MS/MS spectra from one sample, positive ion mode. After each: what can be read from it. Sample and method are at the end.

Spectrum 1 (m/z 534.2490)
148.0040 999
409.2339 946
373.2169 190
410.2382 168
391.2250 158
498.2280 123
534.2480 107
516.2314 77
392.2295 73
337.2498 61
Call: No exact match. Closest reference: a known compound, CC(CCC(=O)NCCS(=O)(=O)O)C1CCC2C3C(O)CC4CC(=O)CCC4(C)C3CC(O)C12C ([M+Na]+ 536.2652), shifted by -2.0157 (-H2). Formula C26H41NO7S, [M+Na]+. The formula is firmer than the structure. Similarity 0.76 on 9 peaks. Observed at 3.9 min.
Peaks: 148.0040: C2H7NNaO3S+ | 373.2169: C21H34NaO2S+ (loss of C5H7NO5) | 409.2339: C24H34NaO4+ (loss of C2H7NO3S) | 534.2480: C26H41NNaO7S+ precursor

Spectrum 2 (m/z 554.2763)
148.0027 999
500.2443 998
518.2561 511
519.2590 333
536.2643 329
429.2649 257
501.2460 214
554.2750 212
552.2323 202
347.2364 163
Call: Ion formula C26H45NNaO8S+; adduct and structure open. Class: Steroids and steroid derivatives. Confidence 0.99. Observed at 4.0 min.
Peaks: 347.2364: C25H31O+ | 429.2649: C21H42NaO5S+ (loss of C5H3NO3) | 536.2643: C26H43NNaO7S+ (loss of H2O) | 554.2750: C26H45NNaO8S+ precursor

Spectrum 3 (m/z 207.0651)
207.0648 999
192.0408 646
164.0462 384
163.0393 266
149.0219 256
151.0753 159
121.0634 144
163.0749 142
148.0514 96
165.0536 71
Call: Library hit: Citropten; C11H10O4; [M+H]+; COc1cc(OC)c2ccc(=O)oc2c1. Compound class: Coumarins and derivatives. Observed at 4.4 min.
Peaks: 148.0514: C9H8O2+• | 151.0753: C9H11O2+ (loss of C2O2) | 163.0393: C9H7O3+ (loss of C2H4O) | 163.0749: C10H11O2+ (loss of CO2) | 164.0462: C9H8O3+• | 165.0536: C9H9O3+ (loss of C2H2O) | 192.0408: C10H8O4+• | 207.0648: C11H11O4+ precursor

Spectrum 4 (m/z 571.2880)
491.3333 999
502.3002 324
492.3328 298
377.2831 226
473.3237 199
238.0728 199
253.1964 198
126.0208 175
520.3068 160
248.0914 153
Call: C27H48NaO9S+; most likely C27H48O9S as [M+Na]+. No structure assigned. Class: Steroids and steroid derivatives. Confidence 0.93. Observed at 4.4 min.
Ranked candidates for C27H48O9S [M+Na]+: 5beta-scymnol sulfate, CC(CCC(O)C(CO)COS(=O)(=O)O)C1CCC2C3C(O)CC4CC(O)CCC4(C)C3CC(O)C12C: 14% | CC(CCCC(C)C1C(O)C(O)C2C1(C)CCC1C3(C)CCC(O)CC3CC(O)C12O)COS(=O)(=O)O: 3% | CC(CO)CCCC(C)C1C(O)C(O)C2C1(C)CCC1C3(C)CCC(O)CC3C(OS(=O)(=O)O)CC12O: 3% | something else: 80%
Peaks: 253.1964: C14H30NaS+ | 473.3237: C27H46NaO5+ (loss of H2O4S) | 491.3333: C27H48NaO6+ (loss of SO3)

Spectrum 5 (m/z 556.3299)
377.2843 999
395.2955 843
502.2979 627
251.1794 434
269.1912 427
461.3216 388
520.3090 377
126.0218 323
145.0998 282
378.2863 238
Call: Ion formula C29H50NO7S+; adduct and structure open. Class: Steroids and steroid derivatives. Confidence 0.99. Observed at 4.5 min.
Ranked candidates for C29H49NO7S [M+H]+: CC(CCCC(C)C1CCC2C3C(O)CC4CC(=O)CCC4(C)C3CC(O)C12C)C(=O)NCCS(=O)(=O)O (in silico): 10% | something else: 90%
Peaks: 126.0218: C2H8NO3S+ | 251.1794: C19H23+ | 377.2843: C27H37O+ (loss of C2H13NO6S) | 395.2955: C27H39O2+ (loss of C2H11NO5S) | 502.2979: C29H44NO4S+ (loss of 3 H2O) | 520.3090: C29H46NO5S+ (loss of 2 H2O)

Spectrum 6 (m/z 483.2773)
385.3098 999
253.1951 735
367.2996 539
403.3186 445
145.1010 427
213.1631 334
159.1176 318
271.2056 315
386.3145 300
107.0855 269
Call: C26H43O6S+; most likely C26H46O8S as [M+H-2H2O]+. No structure assigned. Class: Steroids and steroid derivatives. Confidence 0.93. Observed at 4.5 min.
Peaks: 107.0855: C8H11+ | 145.1010: C11H13+ | 159.1176: C12H15+ | 213.1631: C16H21+ | 253.1951: C19H25+ | 271.2056: C19H27O+ | 385.3098: C26H41O2+ (loss of H2O4S)

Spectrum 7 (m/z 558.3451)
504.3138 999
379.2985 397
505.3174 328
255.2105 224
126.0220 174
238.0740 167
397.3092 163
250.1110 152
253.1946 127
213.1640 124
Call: Ion formula C29H52NO7S+; adduct and structure open. Class: Steroids and steroid derivatives. Confidence 1.00. Observed at 4.8 min.
Peaks: 126.0220: C2H8NO3S+ | 213.1640: C16H21+ | 238.0740: C8H16NO5S+ | 250.1110: C10H20NO4S+ | 253.1946: C19H25+ | 255.2105: C19H27+ | 379.2985: C27H39O+ (loss of C2H13NO6S) | 397.3092: C27H41O2+ (loss of C2H11NO5S) | 504.3138: C29H46NO4S+ (loss of 3 H2O)

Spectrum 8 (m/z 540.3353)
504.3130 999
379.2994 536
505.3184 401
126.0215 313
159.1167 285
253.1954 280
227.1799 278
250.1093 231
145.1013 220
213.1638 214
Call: Ion formula C29H50NO6S+; adduct and structure open. Class: Steroids and steroid derivatives. Confidence 0.96. Observed at 4.8 min.
Ranked candidates for C29H51NO7S [M+H-H2O]+: CC(CCCC(C)C1CCC2C3C(O)CC4CC(O)CCC4(C)C3CC(O)C12C)C(=O)NCCS(=O)(=O)O: 30% | CC(CCCC(C)C1CCC2C3C(O)CC4CC(O)CC(O)C4(C)C3CCC12C)C(=O)NCCS(=O)(=O)O: 3% | something else: 67%
Peaks: 126.0215: C2H8NO3S+ | 145.1013: C11H13+ | 159.1167: C12H15+ | 213.1638: C16H21+ | 227.1799: C17H23+ | 253.1954: C19H25+ | 379.2994: C27H39O+ (loss of C2H11NO5S) | 504.3130: C29H46NO4S+ (loss of 2 H2O)

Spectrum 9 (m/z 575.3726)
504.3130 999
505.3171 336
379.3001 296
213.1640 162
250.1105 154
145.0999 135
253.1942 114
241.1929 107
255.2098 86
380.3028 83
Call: C29H55N2O7S+; most likely C29H51NO7S as [M+NH4]+. No structure assigned. Class: Steroids and steroid derivatives. Confidence 0.96. Observed at 4.8 min.
Ranked candidates for C29H51NO7S [M+NH4]+: CC(CCCC(C)C1CCC2C3C(O)CC4CC(O)CCC4(C)C3CC(O)C12C)C(=O)NCCS(=O)(=O)O: 47% | something else: 53%
Peaks: 213.1640: C16H21+ | 250.1105: C10H20NO4S+ | 253.1942: C19H25+ | 255.2098: C19H27+ | 379.3001: C27H39O+ (loss of C2H16N2O6S) | 504.3130: C29H46NO4S+ (loss of H9NO3)

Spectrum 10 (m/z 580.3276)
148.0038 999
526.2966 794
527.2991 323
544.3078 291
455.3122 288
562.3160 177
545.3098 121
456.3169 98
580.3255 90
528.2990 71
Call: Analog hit: Taurocholic acid | CC(CCC(=O)NCCS(=O)(=O)O)C1CCC2C3C(O)CC4CC(O)CCC4(C)C3CC(O)C12C | [M+Na]+ | delta +42.0470 | +C3H6. Ion C29H51NNaO7S+, neutral C29H51NO7S. The formula is firmer than the structure. Observed at 4.8 min.
Peaks: 455.3122: C27H44NaO4+ (loss of C2H7NO3S) | 562.3160: C29H49NNaO6S+ (loss of H2O) | 580.3255: C29H51NNaO7S+ precursor

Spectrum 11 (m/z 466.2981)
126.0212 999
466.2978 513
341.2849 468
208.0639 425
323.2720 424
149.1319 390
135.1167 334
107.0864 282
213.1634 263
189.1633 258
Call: Ion formula C26H44NO4S+; adduct and structure open. Class: Steroids and steroid derivatives. Confidence 1.00. Observed at 5.2 min.
Peaks: 107.0864: C8H11+ | 126.0212: C2H8NO3S+ | 135.1167: C10H15+ | 149.1319: C11H17+ | 189.1633: C14H21+ | 208.0639: C7H14NO4S+ | 213.1634: C16H21+ | 341.2849: C24H37O+ (loss of C2H7NO3S) | 466.2978: C26H44NO4S+ precursor

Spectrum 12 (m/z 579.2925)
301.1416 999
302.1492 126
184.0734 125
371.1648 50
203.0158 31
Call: Ion formula C32H44NaO8+; adduct and structure open. Confidence 0.91. Observed at 6.3 min.
Peaks: 184.0734: C9H12O4+• | 301.1416: C16H22NaO4+ | 302.1492: C16H23NaO4+•

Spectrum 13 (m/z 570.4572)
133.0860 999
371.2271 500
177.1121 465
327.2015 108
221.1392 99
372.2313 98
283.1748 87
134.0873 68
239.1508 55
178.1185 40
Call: C29H64NO9+; most likely C29H60O9 as [M+NH4]+. No structure assigned. Class: Organooxygen compounds. Confidence 0.92. Observed at 6.8 min.
Ranked candidates for C29H60O9 [M+NH4]+: CCCCCCCCCCCC(C)OCCOCCOCCOCCOCCOCCOCCOCCO: 27% | CCCCCCCCCCCCCOCCOCCOCCOCCOCCOCCOCCOCCO: 18% | something else: 55%
Peaks: 133.0860: C6H13O3+ | 177.1121: C8H17O4+ | 221.1392: C10H21O5+ | 283.1748: C12H27O7+ | 327.2015: C14H31O8+ | 371.2271: C16H35O9+ (loss of C13H29N)

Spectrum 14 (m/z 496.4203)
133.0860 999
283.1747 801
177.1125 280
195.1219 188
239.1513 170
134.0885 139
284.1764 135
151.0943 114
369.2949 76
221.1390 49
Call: C26H58NO7+; most likely C26H54O7 as [M+NH4]+. No structure assigned. Class: Organooxygen compounds. Confidence 0.95. Observed at 7.1 min.
Ranked candidates for C26H54O7 [M+NH4]+: 3,6,9,12,15,18-Hexaoxadotriacontan-1-ol, CCCCCCCCCCCCCCOCCOCCOCCOCCOCCOCCO: 43% | CCCCCCCCCCCCC(C)OCCOCCOCCOCCOCCOCCO (in silico): 7% | something else: 50%
Peaks: 195.1219: C8H19O5+ | 283.1747: C12H27O7+

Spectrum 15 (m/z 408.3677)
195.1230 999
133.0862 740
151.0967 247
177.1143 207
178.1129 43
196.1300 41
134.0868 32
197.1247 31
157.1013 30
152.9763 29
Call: C22H50NO5+; most likely C22H46O5 as [M+NH4]+. No structure assigned. Class: Organooxygen compounds. Confidence 0.91. Observed at 7.1 min.
Ranked candidates for C22H46O5 [M+NH4]+: 2-[2-[2-(2-tetradecoxyethoxy)ethoxy]ethoxy]ethanol, CCCCCCCCCCCCCCOCCOCCOCCOCCO: 47% | CCCCCCCCCCC(C)CCOCCOCCOCCOCCO (in silico): 3% | something else: 50%
Peaks: 151.0967: C6H15O4+ | 195.1230: C8H19O5+

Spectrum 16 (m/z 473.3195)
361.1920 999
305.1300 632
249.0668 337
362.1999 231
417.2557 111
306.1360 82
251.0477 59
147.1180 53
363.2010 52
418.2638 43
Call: C29H46O3P+; most likely C29H45O3P as [M+H]+. No structure assigned. Class: Benzene and substituted derivatives. Confidence 0.94. Observed at 8.2 min.
Ranked candidates for C29H45O3P [M+H]+: CC(C)(C)c1ccc(OP(C)(=O)Oc2ccc(C(C)(C)C)cc2C(C)(C)C)c(C(C)(C)C)c1: 25% | bis(2,4-ditert-butylphenyl) methyl phosphite, COP(Oc1ccc(C(C)(C)C)cc1C(C)(C)C)Oc1ccc(C(C)(C)C)cc1C(C)(C)C: 14% | Cc1cc(C(C)(C)C)c(OP(O)Oc2ccc(C(C)(C)C)cc2C(C)(C)C)c(C(C)(C)C)c1: 11% | something else: 50%
Peaks: 249.0668: C13H14O3P+ | 305.1300: C17H22O3P+ (loss of C12H24) | 361.1920: C21H30O3P+ (loss of C8H16) | 362.1999: C21H31O3P+• | 417.2557: C25H38O3P+ (loss of C4H8)

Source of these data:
Acquired on: maXis
Run details: run type: standard; material: taurodeoxycholic acid standard; method: positive ESI, C18, maXis qTOF
Data set: BileAcid - AnimalExtracts 88 positive
